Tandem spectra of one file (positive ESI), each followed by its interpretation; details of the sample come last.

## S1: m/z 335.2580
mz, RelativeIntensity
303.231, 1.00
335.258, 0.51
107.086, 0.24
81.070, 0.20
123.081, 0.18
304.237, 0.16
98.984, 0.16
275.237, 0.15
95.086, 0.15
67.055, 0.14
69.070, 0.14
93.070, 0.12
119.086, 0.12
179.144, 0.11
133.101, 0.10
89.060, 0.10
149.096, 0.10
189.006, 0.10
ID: Likely formula C21H34O3 ([M+H]+, ion C21H35O3+). Eluted at 6.3 min.
Peaks: 335.258 = C21H35O3+ (precursor); 303.231 = C20H31O2+ loss of CH4O; 275.237 = C19H31O+ loss of C2H4O2; 179.144 = C12H19O+; 149.096 = C10H13O+; 133.101 = C10H13+; 123.081 = C8H11O+; 119.086 = C9H11+; 107.086 = C8H11+; 95.086 = C7H11+; 93.070 = C7H9+; 81.070 = C6H9+; 69.070 = C5H9+; 67.055 = C5H7+

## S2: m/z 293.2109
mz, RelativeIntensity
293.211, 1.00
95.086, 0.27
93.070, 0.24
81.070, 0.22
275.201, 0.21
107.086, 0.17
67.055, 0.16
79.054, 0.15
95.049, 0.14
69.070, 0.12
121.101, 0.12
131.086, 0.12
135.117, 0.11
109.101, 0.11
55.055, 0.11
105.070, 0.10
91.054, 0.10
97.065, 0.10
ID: The ion is C18H29O3+. Eluted at 6.3 min.
Peaks: 293.211 = C18H29O3+ (precursor); 275.201 = C18H27O2+ loss of H2O; 135.117 = C10H15+; 131.086 = C10H11+; 121.101 = C9H13+; 109.101 = C8H13+; 107.086 = C8H11+; 105.070 = C8H9+; 97.065 = C6H9O+; 95.086 = C7H11+; 95.049 = C6H7O+; 93.070 = C7H9+; 91.054 = C7H7+; 81.070 = C6H9+; 79.054 = C6H7+; 69.070 = C5H9+; 67.055 = C5H7+; 55.055 = C4H7+

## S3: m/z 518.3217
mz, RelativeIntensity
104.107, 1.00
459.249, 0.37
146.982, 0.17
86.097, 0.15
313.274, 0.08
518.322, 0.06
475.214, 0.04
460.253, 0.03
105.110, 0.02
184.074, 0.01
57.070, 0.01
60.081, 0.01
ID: [M+Na]+ of LPC 16:0, C24H50NO7P; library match, given at the level the spectrum supports. Eluted at 6.3 min.
Peaks: 518.322 = C24H50NNaO7P+ (precursor); 459.249 = C21H41NaO7P+ loss of C3H9N; 313.274 = C19H37O3+; 146.982 = C2H5NaO4P+; 104.107 = C5H14NO+; 86.097 = C5H12N+; 60.081 = C3H10N+; 57.070 = C4H9+

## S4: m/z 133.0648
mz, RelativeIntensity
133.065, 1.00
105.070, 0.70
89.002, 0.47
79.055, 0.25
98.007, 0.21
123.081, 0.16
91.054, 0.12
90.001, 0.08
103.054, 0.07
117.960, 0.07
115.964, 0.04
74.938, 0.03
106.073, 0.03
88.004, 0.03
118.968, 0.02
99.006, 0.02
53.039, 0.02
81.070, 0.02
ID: The ion is C9H9O+. May be an in-source fragment. Eluted at 6.3 min.
Peaks: 133.065 = C9H9O+ (precursor); 105.070 = C8H9+ loss of CO; 103.054 = C8H7+ loss of CH2O; 91.054 = C7H7+ loss of C2H2O; 79.055 = C6H7+ loss of C3H2O

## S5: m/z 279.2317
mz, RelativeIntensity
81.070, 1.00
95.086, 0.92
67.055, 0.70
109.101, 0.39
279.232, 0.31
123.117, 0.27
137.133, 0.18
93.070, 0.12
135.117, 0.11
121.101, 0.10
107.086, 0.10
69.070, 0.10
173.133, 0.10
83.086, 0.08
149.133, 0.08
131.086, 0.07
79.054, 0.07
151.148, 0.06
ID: The ion is C18H31O2+. May be an in-source fragment. Eluted at 6.4 min.
Peaks: 279.232 = C18H31O2+ (precursor); 151.148 = C11H19+; 149.133 = C11H17+; 137.133 = C10H17+; 135.117 = C10H15+; 131.086 = C10H11+; 123.117 = C9H15+; 121.101 = C9H13+; 109.101 = C8H13+; 107.086 = C8H11+; 95.086 = C7H11+; 93.070 = C7H9+; 83.086 = C6H11+; 81.070 = C6H9+; 79.054 = C6H7+; 69.070 = C5H9+; 67.055 = C5H7+

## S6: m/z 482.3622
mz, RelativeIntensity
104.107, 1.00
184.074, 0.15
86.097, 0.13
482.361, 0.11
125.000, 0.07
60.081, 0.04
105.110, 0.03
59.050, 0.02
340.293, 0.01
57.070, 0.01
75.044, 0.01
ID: Lipid LPC O-16:0 (C24H52NO6P, [M+H]+), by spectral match. Eluted at 6.4 min.
Peaks: 482.361 = C24H53NO6P+ (precursor); 184.074 = C5H15NO4P+; 125.000 = C2H6O4P+; 104.107 = C5H14NO+; 86.097 = C5H12N+; 75.044 = C3H7O2+; 60.081 = C3H10N+; 57.070 = C4H9+

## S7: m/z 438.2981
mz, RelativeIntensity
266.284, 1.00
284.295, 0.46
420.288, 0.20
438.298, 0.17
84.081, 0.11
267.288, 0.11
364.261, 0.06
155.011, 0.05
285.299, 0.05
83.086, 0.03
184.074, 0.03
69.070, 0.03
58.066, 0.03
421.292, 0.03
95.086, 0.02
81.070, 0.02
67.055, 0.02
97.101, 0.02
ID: C21H44NO6P, seen as [M+H]+: LPE O-16:1. Eluted at 6.4 min.
Peaks: 438.298 = C21H45NO6P+ (precursor); 420.288 = C21H43NO5P+ loss of H2O; 364.261 = C18H39NO4P+ loss of C3H6O2; 284.295 = C18H38NO+; 266.284 = C18H36N+; 155.011 = C3H8O5P+; 97.101 = C7H13+; 95.086 = C7H11+; 84.081 = C5H10N+; 83.086 = C6H11+; 81.070 = C6H9+

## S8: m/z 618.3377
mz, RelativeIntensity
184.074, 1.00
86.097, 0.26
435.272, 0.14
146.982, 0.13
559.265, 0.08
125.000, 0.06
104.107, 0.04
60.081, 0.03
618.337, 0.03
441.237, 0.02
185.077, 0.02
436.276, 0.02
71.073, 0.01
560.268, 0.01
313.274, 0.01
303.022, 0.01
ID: The ion is C28H54NNaO10P+. Eluted at 6.4 min.
Peaks: 618.337 = C28H54NNaO10P+ (precursor); 559.265 = C25H45NaO10P+ loss of C3H9N; 435.272 = C23H40NaO6+; 146.982 = C2H5NaO4P+; 86.097 = C5H12N+

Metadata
Species: Mus musculus
Acquired on: Q Exactive
Preparation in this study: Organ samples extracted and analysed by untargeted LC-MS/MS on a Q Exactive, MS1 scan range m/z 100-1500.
Material: heart
Sex: female
Project: ABX 3D Mouse Plates 22-28
Accession: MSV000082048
